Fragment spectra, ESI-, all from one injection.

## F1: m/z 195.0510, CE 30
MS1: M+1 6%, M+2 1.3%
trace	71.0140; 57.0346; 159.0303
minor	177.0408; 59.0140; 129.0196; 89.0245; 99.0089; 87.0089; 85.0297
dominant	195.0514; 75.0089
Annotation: Tentative: Gluconic acid (C6H12O7, [M-H]-), O=C(O)C(O)C(O)C(O)C(O)CO, or a close isomer. A positional isomer or stereoisomer could give the same spectrum. RT = 276 s

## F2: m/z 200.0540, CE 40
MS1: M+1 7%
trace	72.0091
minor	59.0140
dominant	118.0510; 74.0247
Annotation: The ion is C6H11NNaO5-. This ion alone may not settle the call. RT = 277 s

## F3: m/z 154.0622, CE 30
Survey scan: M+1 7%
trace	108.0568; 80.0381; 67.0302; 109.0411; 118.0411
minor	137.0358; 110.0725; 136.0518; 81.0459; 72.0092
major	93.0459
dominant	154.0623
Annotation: [M-H]-, C6H9N3O2, NC(Cc1cnc[nH]1)C(=O)O, histidine [level 2]. RT = 279 s

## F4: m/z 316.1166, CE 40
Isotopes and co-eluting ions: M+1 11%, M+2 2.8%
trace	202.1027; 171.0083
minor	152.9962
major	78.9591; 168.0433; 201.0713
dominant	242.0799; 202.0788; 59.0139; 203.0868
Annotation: Best structure, with high confidence: Glycero-3-phosphocholine, C[N+](C)(C)CCOP(=O)([O-])OCC(O)CO (C8H20NO6P, [M+CH3COO]-). RT = 279 s.
Possible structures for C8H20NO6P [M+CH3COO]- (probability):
- Glycero-3-phosphocholine, C[N+](C)(C)CCOP(=O)([O-])OCC(O)CO (93%)
- something else (7%)

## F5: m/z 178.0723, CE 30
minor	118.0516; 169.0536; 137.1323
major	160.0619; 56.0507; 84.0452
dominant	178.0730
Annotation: The ion is C6H12NO5-. RT = 280 s.
Possible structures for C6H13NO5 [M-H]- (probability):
- Tricine, O=C(O)CNC(CO)(CO)CO (29%)
- 2-(2,3-dihydroxypropylamino)-3-hydroxypropanoic acid, O=C(O)C(CO)NCC(O)CO (3%)
- something else (68%)

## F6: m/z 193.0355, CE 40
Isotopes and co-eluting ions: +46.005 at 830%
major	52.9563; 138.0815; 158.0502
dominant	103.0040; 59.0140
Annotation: C6H9O7-; most likely C6H10O7 as [M-H]-. No structure assigned. RT = 287 s.
Possible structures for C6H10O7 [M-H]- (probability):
- 5-Keto-D-gluconate, O=C(O)C(O)C(O)C(O)C(=O)CO (41%)
- Glucuronic acid, O=C(O)C1OC(O)C(O)C(O)C1O (12%)
- sorbosonic acid, O=C(O)C(=O)C(O)C(O)C(O)CO (8%)
- something else (39%)

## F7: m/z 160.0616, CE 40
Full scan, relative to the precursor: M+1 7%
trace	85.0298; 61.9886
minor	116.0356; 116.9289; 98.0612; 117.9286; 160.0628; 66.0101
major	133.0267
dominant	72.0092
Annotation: The ion is C6H10NO4-. Likely class: Carboxylic acids and derivatives. RT = 287 s

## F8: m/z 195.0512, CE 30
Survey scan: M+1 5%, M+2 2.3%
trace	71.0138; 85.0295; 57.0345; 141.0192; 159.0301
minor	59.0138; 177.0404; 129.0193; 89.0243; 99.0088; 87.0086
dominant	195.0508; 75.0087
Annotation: [M-H]- of C6H12O7. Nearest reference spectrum Gluconic acid, O=C(O)C(O)C(O)C(O)C(O)CO; the fit is partial, so an isomer is as likely. RT = 287 s

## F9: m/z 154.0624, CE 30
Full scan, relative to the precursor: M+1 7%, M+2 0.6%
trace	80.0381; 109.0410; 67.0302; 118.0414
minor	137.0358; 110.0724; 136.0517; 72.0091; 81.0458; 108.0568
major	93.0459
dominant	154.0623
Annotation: Neutral formula C6H9N3O2 ([M-H]-); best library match histidine, SMILES NC(Cc1cnc[nH]1)C(=O)O. RT = 290 s

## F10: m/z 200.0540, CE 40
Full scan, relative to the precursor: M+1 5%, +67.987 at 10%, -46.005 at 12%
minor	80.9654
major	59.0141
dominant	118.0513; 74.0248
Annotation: The ion is C6H11NNaO5-. This ion alone may not settle the call. RT = 293 s

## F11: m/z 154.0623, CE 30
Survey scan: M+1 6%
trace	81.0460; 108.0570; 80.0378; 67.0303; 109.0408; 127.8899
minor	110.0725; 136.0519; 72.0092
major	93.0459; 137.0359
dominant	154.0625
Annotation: [M-H]-, C6H9N3O2, NC(Cc1cnc[nH]1)C(=O)O, histidine [level 2]. RT = 295 s

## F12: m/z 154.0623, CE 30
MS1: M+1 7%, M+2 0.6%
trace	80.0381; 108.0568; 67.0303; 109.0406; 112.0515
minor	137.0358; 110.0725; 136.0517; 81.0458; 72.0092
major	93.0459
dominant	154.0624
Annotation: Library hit: histidine; C6H9N3O2; [M-H]-; C(N)(Cc1cnc[nH]1)C(=O)O. RT = 300 s

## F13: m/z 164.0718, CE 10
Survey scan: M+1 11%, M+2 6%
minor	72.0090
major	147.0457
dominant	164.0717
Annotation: Best structure, with high confidence: Phenylalanine, NC(Cc1ccccc1)C(=O)O (C9H11NO2, [M-H]-). Likely class: Carboxylic acids and derivatives. RT = 303 s.
Possible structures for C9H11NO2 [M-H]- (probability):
- Phenylalanine, NC(Cc1ccccc1)C(=O)O (97%)
- something else (3%)

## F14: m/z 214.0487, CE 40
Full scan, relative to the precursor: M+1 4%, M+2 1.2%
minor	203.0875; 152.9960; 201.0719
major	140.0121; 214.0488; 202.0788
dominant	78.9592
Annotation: The ion is C5H13NO6P-. RT = 304 s

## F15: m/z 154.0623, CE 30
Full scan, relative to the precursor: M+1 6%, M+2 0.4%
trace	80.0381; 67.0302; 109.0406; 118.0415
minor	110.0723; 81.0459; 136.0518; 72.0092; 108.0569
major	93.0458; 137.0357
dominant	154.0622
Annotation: Putatively histidine (C6H9N3O2, [M-H]-): NC(Cc1cnc[nH]1)C(=O)O. RT = 306 s

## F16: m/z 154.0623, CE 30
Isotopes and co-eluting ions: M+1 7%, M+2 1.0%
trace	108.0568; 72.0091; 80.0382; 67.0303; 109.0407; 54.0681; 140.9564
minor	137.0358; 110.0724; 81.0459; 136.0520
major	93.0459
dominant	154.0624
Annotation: [M-H]- of histidine (C6H9N3O2); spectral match. NC(Cc1cnc[nH]1)C(=O)O. RT = 311 s

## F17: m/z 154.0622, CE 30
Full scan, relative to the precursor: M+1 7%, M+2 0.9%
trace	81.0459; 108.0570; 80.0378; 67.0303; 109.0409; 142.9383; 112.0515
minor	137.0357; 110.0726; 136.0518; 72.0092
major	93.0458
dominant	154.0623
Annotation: Putatively histidine (C6H9N3O2, [M-H]-): NC(Cc1cnc[nH]1)C(=O)O. RT = 317 s

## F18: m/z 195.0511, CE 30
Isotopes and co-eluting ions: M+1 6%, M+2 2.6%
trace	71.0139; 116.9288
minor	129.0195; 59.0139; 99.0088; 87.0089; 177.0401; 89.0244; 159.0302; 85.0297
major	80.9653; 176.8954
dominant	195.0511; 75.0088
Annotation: Tentative: Gluconic acid (C6H12O7, [M-H]-), O=C(O)C(O)C(O)C(O)C(O)CO, or a close isomer. RT = 321 s

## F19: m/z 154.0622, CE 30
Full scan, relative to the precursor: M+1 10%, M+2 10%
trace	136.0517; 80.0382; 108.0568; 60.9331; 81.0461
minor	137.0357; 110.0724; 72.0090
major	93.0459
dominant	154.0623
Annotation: Neutral formula C6H9N3O2 ([M-H]-); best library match histidine, SMILES NC(Cc1cnc[nH]1)C(=O)O. RT = 322 s

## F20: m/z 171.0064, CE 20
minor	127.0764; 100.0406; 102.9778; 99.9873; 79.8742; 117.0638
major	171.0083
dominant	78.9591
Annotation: C3H8O6P-; most likely C3H9O6P as [M-H]-. No structure assigned. RT = 322 s.
Possible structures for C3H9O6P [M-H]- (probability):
- Glycerol 3-phosphate, O=P(O)(O)OCC(O)CO (35%)
- something else (65%)

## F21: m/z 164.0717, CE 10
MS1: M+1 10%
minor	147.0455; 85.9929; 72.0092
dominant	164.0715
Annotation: C9H10NO2-; most likely C9H11NO2 as [M-H]-. No structure assigned. RT = 325 s.
Possible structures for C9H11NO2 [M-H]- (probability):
- Phenylalanine, NC(Cc1ccccc1)C(=O)O (30%)
- something else (70%)

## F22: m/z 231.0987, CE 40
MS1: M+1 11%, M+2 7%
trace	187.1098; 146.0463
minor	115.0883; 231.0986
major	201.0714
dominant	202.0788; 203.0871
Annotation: Unassigned. RT = 332 s

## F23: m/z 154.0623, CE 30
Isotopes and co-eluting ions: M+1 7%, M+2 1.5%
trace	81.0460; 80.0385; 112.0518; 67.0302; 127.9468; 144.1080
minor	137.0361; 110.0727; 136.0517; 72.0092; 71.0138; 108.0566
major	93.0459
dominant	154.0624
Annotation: Putatively histidine (C6H9N3O2, [M-H]-): NC(Cc1cnc[nH]1)C(=O)O No standard was run, so an isomer is possible. RT = 333 s

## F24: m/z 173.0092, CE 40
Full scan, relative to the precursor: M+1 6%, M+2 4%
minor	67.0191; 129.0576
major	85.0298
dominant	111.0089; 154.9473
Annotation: C6H5O6-; most likely C6H6O6 as [M-H]-. No structure assigned. RT = 335 s.
Possible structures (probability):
- Aconitic acid, O=C(O)C=C(CC(=O)O)C(=O)O as [M-H]- (30%)
- Citric acid, O=C(O)CC(O)(CC(=O)O)C(=O)O as [M-H-H2O]- (6%)
- 4-hydroxy-2,6-dioxooxane-4-carboxylic acid, O=C1CC(O)(C(=O)O)CC(=O)O1 as [M-H]- (in silico) (4%)
- 3,4-dihydroxyhexa-2,4-dienedioic acid, O=C(O)C=C(O)C(O)=CC(=O)O as [M-H]- (4%)
- 5-oxooxolane-2,3-dicarboxylic acid, O=C1CC(C(=O)O)C(C(=O)O)O1 as [M-H]- (4%)
- something else (52%)

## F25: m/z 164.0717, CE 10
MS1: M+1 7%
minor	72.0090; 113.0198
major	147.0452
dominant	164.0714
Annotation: C9H10NO2-; most likely C9H11NO2 as [M-H]-. No structure assigned. RT = 335 s.
Possible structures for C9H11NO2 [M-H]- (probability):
- Phenylalanine, NC(Cc1ccccc1)C(=O)O (12%)
- something else (88%)

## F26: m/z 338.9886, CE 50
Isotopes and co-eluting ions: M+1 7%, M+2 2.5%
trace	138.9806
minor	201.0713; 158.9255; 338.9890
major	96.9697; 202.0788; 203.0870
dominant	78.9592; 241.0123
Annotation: Ion formula probably C6H13O12P2-. RT = 336 s

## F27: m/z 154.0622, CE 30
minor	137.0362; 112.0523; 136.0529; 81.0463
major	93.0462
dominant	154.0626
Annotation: The ion is C6H8N3O2-. Likely class: Carboxylic acids and derivatives. RT = 338 s

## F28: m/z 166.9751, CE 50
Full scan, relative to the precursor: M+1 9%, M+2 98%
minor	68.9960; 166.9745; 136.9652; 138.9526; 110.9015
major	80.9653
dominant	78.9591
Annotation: The ion is C3H4O6P-. RT = 342 s

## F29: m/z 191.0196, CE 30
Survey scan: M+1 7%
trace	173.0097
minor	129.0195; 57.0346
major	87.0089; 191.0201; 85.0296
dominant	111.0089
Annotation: Level 2: Citric acid | C6H8O7 | [M-H]- | O=C(O)CC(O)(CC(=O)O)C(=O)O. RT = 342 s

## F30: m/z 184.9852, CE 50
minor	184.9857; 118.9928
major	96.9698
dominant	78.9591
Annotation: C3H6O7P-; most likely C3H7O7P as [M-H]-. No structure assigned. RT = 342 s.
Possible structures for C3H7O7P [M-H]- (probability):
- 3-phosphoglyceric acid, O=C(O)C(O)COP(=O)(O)O (26%)
- 2-phosphoglyceric acid, O=C(O)C(CO)OP(=O)(O)O (26%)
- phosphono 2,3-dihydroxypropanoate, O=C(OP(=O)(O)O)C(O)CO (7%)
- something else (41%)

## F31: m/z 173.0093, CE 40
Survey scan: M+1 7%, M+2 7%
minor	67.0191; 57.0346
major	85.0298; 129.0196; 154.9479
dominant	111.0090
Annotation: The ion is C6H5O6-. Likely class: Carboxylic acids and derivatives. RT = 347 s

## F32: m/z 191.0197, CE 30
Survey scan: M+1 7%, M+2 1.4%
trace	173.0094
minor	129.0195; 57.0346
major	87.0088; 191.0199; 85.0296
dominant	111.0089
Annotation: [M-H]-, C6H8O7, O=C(O)CC(O)(CC(=O)O)C(=O)O, Citric acid [level 2]. RT = 347 s

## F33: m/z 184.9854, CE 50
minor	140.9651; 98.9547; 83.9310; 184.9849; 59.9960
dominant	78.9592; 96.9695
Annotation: C3H6O7P-; most likely C3H7O7P as [M-H]-. No structure assigned. RT = 348 s.
Possible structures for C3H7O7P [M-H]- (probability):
- 3-phosphoglyceric acid, O=C(O)C(O)COP(=O)(O)O (30%)
- 2-phosphoglyceric acid, O=C(O)C(CO)OP(=O)(O)O (20%)
- phosphono 2,3-dihydroxypropanoate, O=C(OP(=O)(O)O)C(O)CO (7%)
- something else (43%)

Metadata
MS platform: Thermo Orbitrap Exploris 120
This injection: run type: pooled QC; chromatography: HILIC; Atlantis Premier BEH Z-HILIC Column (2.1 × 100 mm, 1.7 μm); material: Tumor cells
Project: Metabolic Flux Analysis of Glycolysis and the Pentose Phosphate Pathway Using U-¹³C-Glucose Stable Isotope Tracing in Wild-type and sgTIGAR HT-29 Cl.16E Cells
Accession: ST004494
